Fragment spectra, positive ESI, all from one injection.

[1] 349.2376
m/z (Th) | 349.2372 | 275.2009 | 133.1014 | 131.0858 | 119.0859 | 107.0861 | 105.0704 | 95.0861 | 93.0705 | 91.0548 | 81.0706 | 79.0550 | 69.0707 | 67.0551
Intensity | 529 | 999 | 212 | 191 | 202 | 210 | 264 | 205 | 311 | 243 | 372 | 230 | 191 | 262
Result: Ion formula C21H33O4+; adduct and structure open. Energy setting: 27.5.
Assigned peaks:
  349.2372: C21H33O4+ (precursor)
  275.2009: C18H27O2+ loss of C3H6O2
  133.1014: C10H13+
  131.0858: C10H11+
  119.0859: C9H11+
  107.0861: C8H11+
  105.0704: C8H9+
  95.0861: C7H11+
  93.0705: C7H9+
  91.0548: C7H7+
  81.0706: C6H9+
  79.0550: C6H7+
  69.0707: C5H9+
  67.0551: C5H7+
Candidates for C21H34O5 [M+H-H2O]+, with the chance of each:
  CCC=CCC1C(=O)C=CC1CCCCCCCC(=O)OCC(O)CO 0.38
  not listed 0.62

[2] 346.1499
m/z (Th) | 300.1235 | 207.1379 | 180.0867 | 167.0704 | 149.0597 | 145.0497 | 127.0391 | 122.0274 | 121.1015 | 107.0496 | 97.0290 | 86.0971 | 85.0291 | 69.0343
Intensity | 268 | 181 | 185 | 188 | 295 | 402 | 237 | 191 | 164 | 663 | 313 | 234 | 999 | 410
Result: Ion formula C15H24NO8+; adduct and structure open. Class: Organooxygen compounds. Energy setting: 27.5.
Assigned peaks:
  207.1379: C13H19O2+
  180.0867: C6H14NO5+
  167.0704: C9H11O3+
  149.0597: C9H9O2+
  145.0497: C6H9O4+
  127.0391: C6H7O3+
  121.1015: C9H13+
  107.0496: C7H7O+
  97.0290: C5H5O2+
  85.0291: C4H5O2+
  69.0343: C4H5O+

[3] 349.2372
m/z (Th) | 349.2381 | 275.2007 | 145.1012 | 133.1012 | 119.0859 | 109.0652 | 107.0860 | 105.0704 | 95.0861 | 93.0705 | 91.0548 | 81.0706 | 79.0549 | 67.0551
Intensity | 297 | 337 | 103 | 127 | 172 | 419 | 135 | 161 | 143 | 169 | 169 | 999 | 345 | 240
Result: Ion formula C21H33O4+; adduct and structure open. Energy setting: 27.5.
Assigned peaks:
  349.2381: C21H33O4+ (precursor)
  275.2007: C18H27O2+ loss of C3H6O2
  145.1012: C11H13+
  133.1012: C10H13+
  119.0859: C9H11+
  109.0652: C7H9O+
  107.0860: C8H11+
  105.0704: C8H9+
  95.0861: C7H11+
  93.0705: C7H9+
  91.0548: C7H7+
  81.0706: C6H9+
  79.0549: C6H7+
  67.0551: C5H7+
Candidates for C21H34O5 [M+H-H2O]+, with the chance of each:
  CCC=CCC1C(=O)C=CC1CCCCCCCC(=O)OCC(O)CO 0.38
  not listed 0.62

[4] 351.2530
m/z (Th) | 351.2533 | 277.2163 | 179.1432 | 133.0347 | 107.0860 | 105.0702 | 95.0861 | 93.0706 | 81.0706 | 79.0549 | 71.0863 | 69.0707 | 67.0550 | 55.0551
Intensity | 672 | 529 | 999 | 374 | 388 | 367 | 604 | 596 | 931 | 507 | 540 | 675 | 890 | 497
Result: Ion formula C21H35O4+; adduct and structure open. Energy setting: 27.5.
Assigned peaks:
  351.2533: C21H35O4+ (precursor)
  277.2163: C18H29O2+ loss of C3H6O2
  179.1432: C12H19O+
  107.0860: C8H11+
  105.0702: C8H9+
  95.0861: C7H11+
  93.0706: C7H9+
  81.0706: C6H9+
  79.0549: C6H7+
  71.0863: C5H11+
  69.0707: C5H9+
  67.0550: C5H7+
  55.0551: C4H7+

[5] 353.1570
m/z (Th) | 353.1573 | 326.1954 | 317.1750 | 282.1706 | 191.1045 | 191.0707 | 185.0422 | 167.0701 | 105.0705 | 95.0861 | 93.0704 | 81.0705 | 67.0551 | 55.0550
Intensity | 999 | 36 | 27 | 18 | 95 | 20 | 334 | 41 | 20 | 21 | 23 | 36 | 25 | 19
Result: C16H26NaO7+; most likely C16H26O7 as [M+Na]+. No structure assigned. Energy setting: 27.5.
Assigned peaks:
  353.1573: C16H26NaO7+ (precursor)
  191.1045: C10H16NaO2+
  191.0707: C11H11O3+
  185.0422: C6H10NaO5+
  167.0701: C9H11O3+
  105.0705: C8H9+
  95.0861: C7H11+
  93.0704: C7H9+
  81.0705: C6H9+
  67.0551: C5H7+
  55.0550: C4H7+

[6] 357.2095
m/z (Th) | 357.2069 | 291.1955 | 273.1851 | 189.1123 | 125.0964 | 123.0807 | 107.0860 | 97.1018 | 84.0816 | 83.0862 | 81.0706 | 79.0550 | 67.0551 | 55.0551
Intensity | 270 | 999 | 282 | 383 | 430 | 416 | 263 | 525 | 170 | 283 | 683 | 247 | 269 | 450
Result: Formula C19H32O4S ([M+H]+), rings plus double bonds: 4. No structure assigned. Energy setting: 27.5.
Assigned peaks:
  357.2069: C19H33O4S+ (precursor)
  291.1955: C18H27O3+ loss of CH6OS
  273.1851: C18H25O2+ loss of CH8O2S
  189.1123: C9H17O4+
  125.0964: C8H13O+
  123.0807: C8H11O+
  107.0860: C8H11+
  97.1018: C7H13+
  83.0862: C6H11+
  81.0706: C6H9+
  79.0550: C6H7+
  67.0551: C5H7+
  55.0551: C4H7+

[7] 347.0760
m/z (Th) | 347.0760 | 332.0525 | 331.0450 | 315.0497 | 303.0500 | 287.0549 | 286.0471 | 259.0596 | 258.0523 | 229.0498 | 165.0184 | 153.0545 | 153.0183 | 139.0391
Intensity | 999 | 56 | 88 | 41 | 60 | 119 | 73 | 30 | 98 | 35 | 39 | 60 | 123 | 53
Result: [M+H]+ of Syringetin (C17H14O8); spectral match. COc1cc(-c2oc3cc(O)cc(O)c3c(=O)c2O)cc(OC)c1O. Energy setting: 27.5.
Assigned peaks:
  347.0760: C17H15O8+ (precursor)
  332.0525: C16H12O8+•
  331.0450: C16H11O8+ loss of CH4
  315.0497: C16H11O7+ loss of CH4O
  303.0500: C15H11O7+ loss of C2H4O
  287.0549: C15H11O6+ loss of C2H4O2
  286.0471: C15H10O6+•
  258.0523: C14H10O5+•
  229.0498: C13H9O4+
  165.0184: C8H5O4+
  153.0545: C8H9O3+ (*c1cc(OC)c(O)c(OC)c1)
  153.0183: C7H5O4+
  139.0391: C7H7O3+

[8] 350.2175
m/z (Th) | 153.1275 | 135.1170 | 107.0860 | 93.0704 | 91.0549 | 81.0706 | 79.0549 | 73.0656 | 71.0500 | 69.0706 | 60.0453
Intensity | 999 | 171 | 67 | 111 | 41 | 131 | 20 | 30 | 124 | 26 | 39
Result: C16H32NO7+; most likely C16H28O7 as [M+NH4]+. No structure assigned. Energy setting: 27.5.
Assigned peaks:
  153.1275: C10H17O+
  135.1170: C10H15+
  107.0860: C8H11+
  93.0704: C7H9+
  91.0549: C7H7+
  81.0706: C6H9+
  71.0500: C4H7O+

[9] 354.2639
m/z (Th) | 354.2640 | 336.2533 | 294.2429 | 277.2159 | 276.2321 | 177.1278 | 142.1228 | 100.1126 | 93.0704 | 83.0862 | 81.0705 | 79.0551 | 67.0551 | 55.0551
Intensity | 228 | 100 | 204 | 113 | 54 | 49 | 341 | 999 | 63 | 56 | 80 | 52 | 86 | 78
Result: Ion formula C20H36NO4+; adduct and structure open. Energy setting: 27.5.
Assigned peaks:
  354.2640: C20H36NO4+ (precursor)
  336.2533: C20H34NO3+ loss of H2O
  294.2429: C18H32NO2+ loss of C2H4O2
  277.2159: C18H29O2+ loss of C2H7NO2
  276.2321: C18H30NO+ loss of C2H6O3
  177.1278: C12H17O+
  142.1228: C8H16NO+
  100.1126: C6H14N+
  93.0704: C7H9+
  83.0862: C6H11+
  81.0705: C6H9+
  79.0551: C6H7+
  67.0551: C5H7+
  55.0551: C4H7+

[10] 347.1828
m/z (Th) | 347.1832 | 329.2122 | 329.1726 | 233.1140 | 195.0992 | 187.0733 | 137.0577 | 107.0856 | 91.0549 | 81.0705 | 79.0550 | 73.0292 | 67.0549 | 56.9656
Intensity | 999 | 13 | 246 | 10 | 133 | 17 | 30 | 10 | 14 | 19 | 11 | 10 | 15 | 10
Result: C18H28NaO5+; most likely C18H28O5 as [M+Na]+. No structure assigned. Energy setting: 27.5.
Assigned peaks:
  347.1832: C18H28NaO5+ (precursor)
  329.1726: C18H26NaO4+ loss of H2O
  195.0992: C9H16NaO3+
  187.0733: C10H12NaO2+
  137.0577: C6H10NaO2+
  107.0856: C8H11+
  91.0549: C7H7+
  81.0705: C6H9+
  79.0550: C6H7+
  73.0292: C3H5O2+
  67.0549: C5H7+
Candidates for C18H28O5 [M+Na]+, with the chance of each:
  CCC1C(=O)CC(O)C1C=CC(O)CC=CCCCCC(=O)O 0.10
  CCC(O)C=CC1C(O)CC(=O)C1CC=CCCCCC(=O)O 0.06
  O=C(O)CCCCCCCC(O)C=CC1C(=O)C=CC1CCO (in silico) 0.04
  not listed 0.80

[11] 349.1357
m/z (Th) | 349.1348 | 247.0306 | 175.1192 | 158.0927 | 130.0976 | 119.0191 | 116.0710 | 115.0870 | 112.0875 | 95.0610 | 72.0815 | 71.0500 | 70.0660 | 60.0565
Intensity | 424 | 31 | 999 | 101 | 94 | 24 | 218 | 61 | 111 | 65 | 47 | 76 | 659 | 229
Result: C12H21N4O8+; most likely C12H20N4O8 as [M+H]+. No structure assigned. Energy setting: 27.5.
Assigned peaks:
  349.1348: C12H21N4O8+ (precursor)
  175.1192: C6H15N4O2+
  158.0927: C6H12N3O2+
  130.0976: C5H12N3O+
  116.0710: C5H10NO2+
  115.0870: C5H11N2O+
  112.0875: C5H10N3+
  95.0610: C5H7N2+
  72.0815: C4H10N+
  71.0500: C4H7O+
  70.0660: C4H8N+
Candidates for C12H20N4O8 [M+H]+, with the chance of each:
  N=C(N)NCCCC(NC(=O)C(O)(CC(=O)O)CC(=O)O)C(=O)O 0.17
  NC(N)=NCCCC(N)C(=O)OC(=O)CC(O)(CC(=O)O)C(=O)O 0.04
  N2-(2-Carboxymethyl-2-hydroxysuccinoyl)arginine, COC(=O)C(O)(CC(=O)O)C(=O)NC(CCCNC(=N)N)C(=O)O 0.03
  not listed 0.76

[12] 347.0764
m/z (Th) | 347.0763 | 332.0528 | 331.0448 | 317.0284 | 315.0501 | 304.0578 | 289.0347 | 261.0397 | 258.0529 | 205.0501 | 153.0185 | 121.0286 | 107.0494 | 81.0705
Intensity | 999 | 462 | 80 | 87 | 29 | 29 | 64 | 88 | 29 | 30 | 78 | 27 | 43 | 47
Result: Ion formula C17H15O8+; adduct and structure open. Energy setting: 27.5.
Assigned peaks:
  347.0763: C17H15O8+ (precursor)
  332.0528: C16H12O8+•
  331.0448: C16H11O8+ loss of CH4
  315.0501: C16H11O7+ loss of CH4O
  289.0347: C14H9O7+ loss of C3H6O
  261.0397: C13H9O6+ loss of C4H6O2
  205.0501: C11H9O4+
  153.0185: C7H5O4+
  121.0286: C7H5O2+
  107.0494: C7H7O+
  81.0705: C6H9+

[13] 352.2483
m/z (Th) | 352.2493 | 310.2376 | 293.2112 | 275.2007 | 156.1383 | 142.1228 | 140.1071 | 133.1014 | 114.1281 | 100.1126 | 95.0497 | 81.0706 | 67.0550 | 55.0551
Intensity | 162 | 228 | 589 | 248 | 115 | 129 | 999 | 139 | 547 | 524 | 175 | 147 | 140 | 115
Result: Ion formula C20H34NO4+; adduct and structure open. Energy setting: 27.5.
Assigned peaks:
  352.2493: C20H34NO4+ (precursor)
  310.2376: C18H32NO3+ loss of C2H2O
  293.2112: C18H29O3+ loss of C2H5NO
  275.2007: C18H27O2+ loss of C2H7NO2
  156.1383: C9H18NO+
  142.1228: C8H16NO+
  140.1071: C8H14NO+
  133.1014: C10H13+
  114.1281: C7H16N+
  100.1126: C6H14N+
  95.0497: C6H7O+
  81.0706: C6H9+
  67.0550: C5H7+
  55.0551: C4H7+

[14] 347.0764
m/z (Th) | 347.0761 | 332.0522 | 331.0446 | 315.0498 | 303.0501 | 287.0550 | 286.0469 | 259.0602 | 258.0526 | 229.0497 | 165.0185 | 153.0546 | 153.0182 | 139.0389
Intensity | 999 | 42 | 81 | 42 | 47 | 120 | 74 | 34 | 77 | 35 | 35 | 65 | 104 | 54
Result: Syringetin, C17H14O8, [M+H]+, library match (level 2). SMILES COc1cc(-c2oc3cc(O)cc(O)c3c(=O)c2O)cc(OC)c1O. Energy setting: 27.5.
Assigned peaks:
  347.0761: C17H15O8+ (precursor)
  331.0446: C16H11O8+ loss of CH4
  315.0498: C16H11O7+ loss of CH4O
  303.0501: C15H11O7+ loss of C2H4O
  287.0550: C15H11O6+ loss of C2H4O2
  286.0469: C15H10O6+•
  259.0602: C14H11O5+ loss of C3H4O3
  258.0526: C14H10O5+•
  229.0497: C13H9O4+
  165.0185: C8H5O4+
  153.0546: C8H9O3+ (*c1cc(OC)c(O)c(OC)c1)
  153.0182: C7H5O4+
  139.0389: C7H7O3+

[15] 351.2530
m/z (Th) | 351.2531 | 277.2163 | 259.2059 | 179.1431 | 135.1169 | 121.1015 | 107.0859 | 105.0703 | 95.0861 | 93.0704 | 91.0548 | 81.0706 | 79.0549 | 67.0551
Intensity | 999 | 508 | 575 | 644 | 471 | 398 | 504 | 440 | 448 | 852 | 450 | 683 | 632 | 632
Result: Ion formula C21H35O4+; adduct and structure open. Energy setting: 27.5.
Assigned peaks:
  351.2531: C21H35O4+ (precursor)
  277.2163: C18H29O2+ loss of C3H6O2
  259.2059: C18H27O+ loss of C3H8O3
  179.1431: C12H19O+
  135.1169: C10H15+
  121.1015: C9H13+
  107.0859: C8H11+
  105.0703: C8H9+
  95.0861: C7H11+
  93.0704: C7H9+
  91.0548: C7H7+
  81.0706: C6H9+
  79.0549: C6H7+
  67.0551: C5H7+

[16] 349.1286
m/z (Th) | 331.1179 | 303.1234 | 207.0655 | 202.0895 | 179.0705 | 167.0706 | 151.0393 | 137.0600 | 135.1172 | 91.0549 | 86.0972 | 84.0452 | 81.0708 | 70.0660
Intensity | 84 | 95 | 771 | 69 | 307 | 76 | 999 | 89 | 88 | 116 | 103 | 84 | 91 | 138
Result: Formula C18H20O7 ([M+H]+), rings plus double bonds: 9. No structure assigned. Energy setting: 27.5.
Assigned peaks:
  331.1179: C18H19O6+ loss of H2O
  303.1234: C17H19O5+ loss of CH2O2
  207.0655: C11H11O4+
  179.0705: C10H11O3+
  167.0706: C9H11O3+
  151.0393: C8H7O3+
  137.0600: C8H9O2+
  135.1172: C10H15+
  91.0549: C7H7+
  81.0708: C6H9+

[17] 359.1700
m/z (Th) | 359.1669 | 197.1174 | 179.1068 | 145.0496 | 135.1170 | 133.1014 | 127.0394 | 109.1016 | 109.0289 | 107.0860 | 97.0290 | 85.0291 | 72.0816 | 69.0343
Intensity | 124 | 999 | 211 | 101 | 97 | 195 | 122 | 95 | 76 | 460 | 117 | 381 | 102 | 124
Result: C17H27O8+; most likely C17H26O8 as [M+H]+. No structure assigned. Energy setting: 27.5.
Assigned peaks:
  359.1669: C17H27O8+ (precursor)
  197.1174: C11H17O3+
  179.1068: C11H15O2+
  145.0496: C6H9O4+
  135.1170: C10H15+
  133.1014: C10H13+
  127.0394: C6H7O3+
  109.1016: C8H13+
  109.0289: C6H5O2+
  107.0860: C8H11+
  97.0290: C5H5O2+
  85.0291: C4H5O2+
  69.0343: C4H5O+
Candidates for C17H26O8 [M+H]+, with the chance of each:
  CC1(C)CC(OC2OC(CO)C(O)C(O)C2O)CC2(C)OC(=O)C=C12 0.38
  not listed 0.62

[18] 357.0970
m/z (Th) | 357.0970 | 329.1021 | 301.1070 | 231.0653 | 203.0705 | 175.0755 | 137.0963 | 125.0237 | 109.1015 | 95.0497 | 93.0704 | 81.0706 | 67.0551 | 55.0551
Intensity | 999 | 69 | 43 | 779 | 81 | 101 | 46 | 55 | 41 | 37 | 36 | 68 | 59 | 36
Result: C19H17O7+; most likely C19H16O7 as [M+H]+. No structure assigned. Energy setting: 27.5.
Assigned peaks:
  357.0970: C19H17O7+ (precursor)
  329.1021: C18H17O6+ loss of CO
  301.1070: C17H17O5+ loss of C2O2
  231.0653: C13H11O4+
  203.0705: C12H11O3+
  175.0755: C11H11O2+
  125.0237: C6H5O3+
  95.0497: C6H7O+
  93.0704: C7H9+
  81.0706: C6H9+
  67.0551: C5H7+
  55.0551: C4H7+

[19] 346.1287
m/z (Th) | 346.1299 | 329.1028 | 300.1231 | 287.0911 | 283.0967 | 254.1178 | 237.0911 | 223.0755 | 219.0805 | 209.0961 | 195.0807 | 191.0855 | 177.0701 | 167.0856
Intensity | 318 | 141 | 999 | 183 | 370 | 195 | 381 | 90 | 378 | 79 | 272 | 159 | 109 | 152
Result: C18H20NO6+; most likely C18H19NO6 as [M+H]+. No structure assigned. Energy setting: 27.5.
Assigned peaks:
  346.1299: C18H20NO6+ (precursor)
  329.1028: C18H17O6+ loss of NH3
  300.1231: C17H18NO4+ loss of CH2O2
  287.0911: C16H15O5+ loss of C2H5NO
  283.0967: C17H15O4+ loss of CH5NO2
  254.1178: C16H16NO2+ loss of C2H4O4
  237.0911: C16H13O2+
  223.0755: C15H11O2+
  219.0805: C16H11O+
  209.0961: C15H13O+
  195.0807: C14H11O+
  191.0855: C15H11+
  177.0701: C14H9+
  167.0856: C13H11+

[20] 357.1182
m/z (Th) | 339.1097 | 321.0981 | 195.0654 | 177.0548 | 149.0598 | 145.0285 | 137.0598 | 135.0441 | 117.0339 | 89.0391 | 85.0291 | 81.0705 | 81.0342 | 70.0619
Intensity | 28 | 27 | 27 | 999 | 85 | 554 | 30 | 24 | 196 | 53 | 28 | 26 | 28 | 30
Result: C16H21O9+; most likely C16H20O9 as [M+H]+. No structure assigned. Class: Cinnamic acids and derivatives. Energy setting: 27.5.
Assigned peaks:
  177.0548: C10H9O3+
  149.0598: C9H9O2+
  145.0285: C9H5O2+
  117.0339: C8H5O+
  89.0391: C7H5+

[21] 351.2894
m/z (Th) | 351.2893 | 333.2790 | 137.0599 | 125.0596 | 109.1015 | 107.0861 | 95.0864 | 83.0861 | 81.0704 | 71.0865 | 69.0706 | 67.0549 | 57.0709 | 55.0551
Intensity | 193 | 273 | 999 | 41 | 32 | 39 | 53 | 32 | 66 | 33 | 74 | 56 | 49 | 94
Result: Ion formula C22H39O3+; adduct and structure open. Energy setting: 27.5.
Assigned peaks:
  351.2893: C22H39O3+ (precursor)
  333.2790: C22H37O2+ loss of H2O
  137.0599: C8H9O2+
  125.0596: C7H9O2+
  95.0864: C7H11+
  81.0704: C6H9+
  69.0706: C5H9+
  67.0549: C5H7+
  57.0709: C4H9+
  55.0551: C4H7+

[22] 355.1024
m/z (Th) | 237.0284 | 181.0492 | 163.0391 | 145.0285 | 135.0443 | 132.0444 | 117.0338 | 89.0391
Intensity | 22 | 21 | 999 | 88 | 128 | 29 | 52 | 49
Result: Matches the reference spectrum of Chlorogenic Acid. Formula C16H18O9, ion [M+H]+, structure O=C(C=Cc1ccc(O)c(O)c1)OC1CC(O)(C(=O)O)CC(O)C1O. The isomer Cryptochlorogenic acid (O=C(C=Cc1ccc(O)c(O)c1)OC1C(O)CC(O)(C(=O)O)CC1O) fits about as well. Energy setting: 27.5.
Assigned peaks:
  163.0391: C9H7O3+
  145.0285: C9H5O2+
  135.0443: C8H7O2+
  117.0338: C8H5O+
  89.0391: C7H5+

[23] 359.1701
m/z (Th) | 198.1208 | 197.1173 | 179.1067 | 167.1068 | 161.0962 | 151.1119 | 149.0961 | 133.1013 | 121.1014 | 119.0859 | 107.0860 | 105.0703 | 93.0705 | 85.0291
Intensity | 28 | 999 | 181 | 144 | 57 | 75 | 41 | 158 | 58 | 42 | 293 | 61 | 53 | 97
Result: C17H27O8+; most likely C17H26O8 as [M+H]+. No structure assigned. Energy setting: 27.5.
Assigned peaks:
  197.1173: C11H17O3+
  179.1067: C11H15O2+
  167.1068: C10H15O2+
  161.0962: C11H13O+
  151.1119: C10H15O+
  149.0961: C10H13O+
  133.1013: C10H13+
  121.1014: C9H13+
  119.0859: C9H11+
  107.0860: C8H11+
  105.0703: C8H9+
  93.0705: C7H9+
  85.0291: C4H5O2+

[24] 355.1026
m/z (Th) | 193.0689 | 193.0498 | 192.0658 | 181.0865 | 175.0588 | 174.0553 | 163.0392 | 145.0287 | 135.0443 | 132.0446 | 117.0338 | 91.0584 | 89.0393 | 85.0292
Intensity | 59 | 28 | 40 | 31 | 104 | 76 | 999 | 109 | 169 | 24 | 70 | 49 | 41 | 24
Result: [M+H]+ of C16H18O9. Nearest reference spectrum Chlorogenic Acid, O=C(C=Cc1ccc(O)c(O)c1)OC1CC(O)(C(=O)O)CC(O)C1O; the fit is partial, so an isomer is as likely. The isomer Cryptochlorogenic acid (O=C(C=Cc1ccc(O)c(O)c1)OC1C(O)CC(O)(C(=O)O)CC1O) fits about as well. Energy setting: 27.5.
Assigned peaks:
  163.0392: C9H7O3+
  145.0287: C9H5O2+
  135.0443: C8H7O2+
  117.0338: C8H5O+
  89.0393: C7H5+

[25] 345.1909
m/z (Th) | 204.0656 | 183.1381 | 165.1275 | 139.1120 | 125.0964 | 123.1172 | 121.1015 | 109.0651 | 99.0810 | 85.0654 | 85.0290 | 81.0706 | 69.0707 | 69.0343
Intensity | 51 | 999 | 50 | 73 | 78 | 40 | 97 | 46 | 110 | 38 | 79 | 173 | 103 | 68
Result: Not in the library, but it fragments like Megastigm-5-en-4-one 9-glucoside (CC1=C(CCC(C)OC2OC(CO)C(O)C(O)C2O)C(C)(C)CCC1=O) offset by -28.0313 = -C2H4. So [M+H]+ of C17H28O7. The link is tentative. Energy setting: 27.5.
Assigned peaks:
  183.1381: C11H19O2+
  165.1275: C11H17O+
  123.1172: C9H15+
  121.1015: C9H13+
  109.0651: C7H9O+
  85.0654: C5H9O+
  85.0290: C4H5O2+
  81.0706: C6H9+
  69.0707: C5H9+
  69.0343: C4H5O+

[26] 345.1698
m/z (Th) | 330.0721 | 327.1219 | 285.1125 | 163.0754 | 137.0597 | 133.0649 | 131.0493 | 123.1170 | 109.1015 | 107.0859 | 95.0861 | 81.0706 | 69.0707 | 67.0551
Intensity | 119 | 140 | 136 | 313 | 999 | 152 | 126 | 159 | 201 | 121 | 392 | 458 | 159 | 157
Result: Ion formula C20H25O5+; adduct and structure open. Energy setting: 27.5.
Assigned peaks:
  285.1125: C17H17O4+ loss of C3H8O
  163.0754: C10H11O2+
  137.0597: C8H9O2+
  133.0649: C9H9O+
  131.0493: C9H7O+
  123.1170: C9H15+
  109.1015: C8H13+
  107.0859: C8H11+
  95.0861: C7H11+
  81.0706: C6H9+
  69.0707: C5H9+
  67.0551: C5H7+
Candidates, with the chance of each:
  Secoisolariciresinol, COc1cc(CC(CO)C(CO)Cc2ccc(O)c(OC)c2)ccc1O as [M+H-H2O]+ 0.10
  3,4-Divanillyltetrahydrofuran, COc1cc(CC2COCC2Cc2ccc(O)c(OC)c2)ccc1O as [M+H]+ 0.10
  COc1cc(CC(C)Oc2ccc(C=CCO)cc2OC)ccc1O as [M+H]+ (in silico) 0.06
  CC=Cc1ccc(OC(C)C(O)c2ccc(O)c(OC)c2)c(OC)c1 as [M+H]+ 0.05
  not listed 0.69

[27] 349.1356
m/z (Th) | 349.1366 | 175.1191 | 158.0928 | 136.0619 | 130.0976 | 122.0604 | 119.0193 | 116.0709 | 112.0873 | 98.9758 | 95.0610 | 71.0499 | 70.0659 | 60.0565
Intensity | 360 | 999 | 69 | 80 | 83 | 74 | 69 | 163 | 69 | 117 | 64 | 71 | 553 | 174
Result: C12H21N4O8+; most likely C12H20N4O8 as [M+H]+. No structure assigned. Energy setting: 27.5.
Assigned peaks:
  349.1366: C12H21N4O8+ (precursor)
  175.1191: C6H15N4O2+
  158.0928: C6H12N3O2+
  130.0976: C5H12N3O+
  122.0604: C7H8NO+
  116.0709: C5H10NO2+
  112.0873: C5H10N3+
  95.0610: C5H7N2+
  71.0499: C4H7O+
  70.0659: C4H8N+
Candidates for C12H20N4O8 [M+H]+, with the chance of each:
  N=C(N)NCCCC(NC(=O)C(O)(CC(=O)O)CC(=O)O)C(=O)O 0.17
  NC(N)=NCCCC(N)C(=O)OC(=O)CC(O)(CC(=O)O)C(=O)O 0.04
  N2-(2-Carboxymethyl-2-hydroxysuccinoyl)arginine, COC(=O)C(O)(CC(=O)O)C(=O)NC(CCCNC(=N)N)C(=O)O 0.03
  not listed 0.76

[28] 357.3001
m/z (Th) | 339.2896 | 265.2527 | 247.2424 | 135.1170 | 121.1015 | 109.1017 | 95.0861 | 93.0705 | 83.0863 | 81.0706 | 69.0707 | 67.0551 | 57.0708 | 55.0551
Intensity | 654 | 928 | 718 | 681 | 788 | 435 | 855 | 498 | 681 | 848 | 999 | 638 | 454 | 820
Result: MG 18:1, C21H40O4, [M+H]+ (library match). Energy setting: 27.5.
Assigned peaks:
  339.2896: C21H39O3+ loss of H2O
  265.2527: C18H33O+ loss of C3H8O3
  247.2424: C18H31+
  135.1170: C10H15+
  121.1015: C9H13+
  109.1017: C8H13+
  95.0861: C7H11+
  93.0705: C7H9+
  83.0863: C6H11+
  81.0706: C6H9+
  69.0707: C5H9+
  67.0551: C5H7+
  57.0708: C4H9+
  55.0551: C4H7+

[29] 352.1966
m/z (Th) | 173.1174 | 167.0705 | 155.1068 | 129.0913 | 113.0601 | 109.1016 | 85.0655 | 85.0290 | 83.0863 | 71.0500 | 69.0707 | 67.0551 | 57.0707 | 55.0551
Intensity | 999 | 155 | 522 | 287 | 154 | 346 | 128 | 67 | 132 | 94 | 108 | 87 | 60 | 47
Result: C15H30NO8+; most likely C15H26O8 as [M+NH4]+. No structure assigned. Energy setting: 27.5.
Assigned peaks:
  173.1174: C9H17O3+
  167.0705: C9H11O3+
  155.1068: C9H15O2+
  129.0913: C7H13O2+
  113.0601: C6H9O2+
  109.1016: C8H13+
  85.0655: C5H9O+
  85.0290: C4H5O2+
  83.0863: C6H11+
  71.0500: C4H7O+
  69.0707: C5H9+
  67.0551: C5H7+
  57.0707: C4H9+
  55.0551: C4H7+

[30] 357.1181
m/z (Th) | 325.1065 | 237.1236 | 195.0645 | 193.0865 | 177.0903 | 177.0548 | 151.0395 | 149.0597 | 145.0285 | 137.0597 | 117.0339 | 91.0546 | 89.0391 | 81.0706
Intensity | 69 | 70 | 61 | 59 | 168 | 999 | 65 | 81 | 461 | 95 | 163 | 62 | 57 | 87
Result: C16H21O9+; most likely C16H20O9 as [M+H]+. No structure assigned. Energy setting: 27.5.
Assigned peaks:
  193.0865: C11H13O3+
  177.0548: C10H9O3+
  151.0395: C8H7O3+
  149.0597: C9H9O2+
  145.0285: C9H5O2+
  137.0597: C8H9O2+
  117.0339: C8H5O+
  91.0546: C7H7+
  89.0391: C7H5+
  81.0706: C6H9+

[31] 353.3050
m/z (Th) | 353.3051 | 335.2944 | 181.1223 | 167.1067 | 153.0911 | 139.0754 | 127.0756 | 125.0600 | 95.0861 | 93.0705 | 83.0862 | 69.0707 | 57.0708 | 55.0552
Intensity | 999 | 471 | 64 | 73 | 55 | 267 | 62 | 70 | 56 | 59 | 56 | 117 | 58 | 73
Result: Ion formula C22H41O3+; adduct and structure open. Energy setting: 27.5.
Assigned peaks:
  353.3051: C22H41O3+ (precursor)
  335.2944: C22H39O2+ loss of H2O
  181.1223: C11H17O2+
  167.1067: C10H15O2+
  153.0911: C9H13O2+
  139.0754: C8H11O2+
  127.0756: C7H11O2+
  125.0600: C7H9O2+
  95.0861: C7H11+
  93.0705: C7H9+
  83.0862: C6H11+
  69.0707: C5H9+
  57.0708: C4H9+
  55.0552: C4H7+

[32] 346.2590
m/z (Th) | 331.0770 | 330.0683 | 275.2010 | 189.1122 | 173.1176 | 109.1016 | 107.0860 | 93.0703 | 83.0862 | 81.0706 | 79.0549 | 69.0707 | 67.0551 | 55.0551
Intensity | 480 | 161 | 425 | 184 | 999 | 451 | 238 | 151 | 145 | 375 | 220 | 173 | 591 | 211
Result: C18H36NO5+; most likely C18H32O5 as [M+NH4]+. No structure assigned. Energy setting: 27.5.
Assigned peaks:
  275.2010: C18H27O2+ loss of H9NO3
  189.1122: C9H17O4+
  173.1176: C9H17O3+
  109.1016: C8H13+
  107.0860: C8H11+
  93.0703: C7H9+
  83.0862: C6H11+
  81.0706: C6H9+
  79.0549: C6H7+
  69.0707: C5H9+
  67.0551: C5H7+
  55.0551: C4H7+

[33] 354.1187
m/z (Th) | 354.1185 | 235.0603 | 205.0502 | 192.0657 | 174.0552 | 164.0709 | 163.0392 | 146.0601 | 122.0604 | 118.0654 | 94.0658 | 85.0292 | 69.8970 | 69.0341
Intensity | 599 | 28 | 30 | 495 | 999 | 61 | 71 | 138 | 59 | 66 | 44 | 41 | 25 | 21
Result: Ion formula C16H20NO8+; adduct and structure open. Energy setting: 27.5.
Assigned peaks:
  354.1185: C16H20NO8+ (precursor)
  192.0657: C10H10NO3+
  174.0552: C10H8NO2+
  164.0709: C9H10NO2+
  163.0392: C9H7O3+
  146.0601: C9H8NO+
  122.0604: C7H8NO+
  118.0654: C8H8N+
  94.0658: C6H8N+
  85.0292: C4H5O2+

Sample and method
Source given for the study: Macadamia ternifolia
Acquired on: Q Exactive
Dataset: Reference metabolome of Macadamia ternifolia, several tissues, redundant spectra removed
